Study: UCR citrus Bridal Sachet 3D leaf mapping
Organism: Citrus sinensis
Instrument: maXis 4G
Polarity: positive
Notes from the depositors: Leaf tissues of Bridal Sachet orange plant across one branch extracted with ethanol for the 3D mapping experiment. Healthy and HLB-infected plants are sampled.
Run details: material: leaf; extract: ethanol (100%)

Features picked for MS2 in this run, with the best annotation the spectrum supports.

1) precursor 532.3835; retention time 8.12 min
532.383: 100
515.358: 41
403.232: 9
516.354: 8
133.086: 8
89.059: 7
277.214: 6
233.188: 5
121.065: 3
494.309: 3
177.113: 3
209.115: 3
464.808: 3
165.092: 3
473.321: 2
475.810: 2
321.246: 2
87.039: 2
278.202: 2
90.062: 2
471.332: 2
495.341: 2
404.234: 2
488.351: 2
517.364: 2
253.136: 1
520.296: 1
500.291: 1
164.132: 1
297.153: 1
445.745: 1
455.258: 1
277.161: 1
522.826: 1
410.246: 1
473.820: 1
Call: The ion is C28H54NO8+. Estimated probability 1.00.
Peak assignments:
121.065 C8H9O+
209.115 C12H17O3+
277.214 C18H29O2+
403.232 C20H35O8+
471.332 C26H47O7+
515.358 C28H51O8+
516.354 C27H50NO8+
532.383 C28H54NO8+ precursor

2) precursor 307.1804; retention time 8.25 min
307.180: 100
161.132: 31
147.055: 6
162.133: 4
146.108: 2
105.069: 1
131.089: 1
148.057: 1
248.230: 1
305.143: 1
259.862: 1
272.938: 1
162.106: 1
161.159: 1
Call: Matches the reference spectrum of Fenazaquin. Formula C20H22N2O, ion [M+H]+, structure CC(C)(C)c1ccc(CCOc2ncnc3ccccc23)cc1. Regioisomers cannot be ruled out by MS2.
Peak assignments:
105.069 C8H9+
147.055 C8H7N2O+
161.132 C12H17+
307.180 C20H23N2O+ precursor

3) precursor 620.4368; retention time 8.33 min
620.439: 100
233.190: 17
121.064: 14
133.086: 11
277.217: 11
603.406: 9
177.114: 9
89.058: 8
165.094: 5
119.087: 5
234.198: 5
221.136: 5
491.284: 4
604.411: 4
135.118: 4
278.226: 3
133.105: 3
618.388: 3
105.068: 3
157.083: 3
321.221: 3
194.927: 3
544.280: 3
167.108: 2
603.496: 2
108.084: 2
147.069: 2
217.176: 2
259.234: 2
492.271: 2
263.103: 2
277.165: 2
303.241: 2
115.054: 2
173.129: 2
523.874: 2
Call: The ion is C32H62NO10+. Estimated probability 0.91.
Peak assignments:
89.058 C4H9O2+
115.054 C9H7+
121.064 C8H9O+
133.086 C6H13O3+
221.136 C10H21O5+
277.165 C13H25O6+
277.217 C18H29O2+
321.221 C23H29O+
491.284 C24H43O10+
603.406 C32H59O10+
620.439 C32H62NO10+ precursor

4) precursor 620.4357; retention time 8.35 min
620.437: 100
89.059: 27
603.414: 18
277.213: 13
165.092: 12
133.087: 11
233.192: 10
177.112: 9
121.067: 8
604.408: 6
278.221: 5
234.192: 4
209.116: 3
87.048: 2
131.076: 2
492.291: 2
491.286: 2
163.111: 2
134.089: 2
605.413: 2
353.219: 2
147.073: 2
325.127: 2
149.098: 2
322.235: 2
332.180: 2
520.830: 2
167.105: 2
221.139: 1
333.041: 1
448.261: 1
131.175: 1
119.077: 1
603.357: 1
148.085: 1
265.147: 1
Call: The ion is C32H62NO10+. Estimated probability 0.98.
Peak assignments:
89.059 C4H9O2+
133.087 C6H13O3+
163.111 C11H15O+
165.092 C10H13O2+
167.105 C10H15O2+
177.112 C8H17O4+
209.116 C12H17O3+
221.139 C10H21O5+
277.213 C18H29O2+
322.235 C19H32NO3+
325.127 C16H21O7+
353.219 C16H33O8+
491.286 C24H43O10+
604.408 C31H58NO10+
620.437 C32H62NO10+ precursor

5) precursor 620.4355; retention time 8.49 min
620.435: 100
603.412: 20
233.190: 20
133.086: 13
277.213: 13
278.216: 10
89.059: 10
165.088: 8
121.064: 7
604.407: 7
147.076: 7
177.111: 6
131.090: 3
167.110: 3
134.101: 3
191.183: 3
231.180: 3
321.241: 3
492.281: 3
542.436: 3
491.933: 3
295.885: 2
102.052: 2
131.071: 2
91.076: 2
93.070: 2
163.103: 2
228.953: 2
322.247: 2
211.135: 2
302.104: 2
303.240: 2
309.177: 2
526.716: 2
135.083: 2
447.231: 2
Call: The ion is C32H62NO10+. Class: Benzene and substituted derivatives. Estimated probability 0.99.
Peak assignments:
89.059 C4H9O2+
91.076 C4H11O2+
93.070 C7H9+
121.064 C8H9O+
131.071 C6H11O3+
133.086 C6H13O3+
177.111 C8H17O4+
277.213 C18H29O2+
321.241 C20H33O3+
492.281 C23H42NO10+
542.436 C31H60NO6+
603.412 C32H59O10+
604.407 C31H58NO10+
620.435 C32H62NO10+ precursor
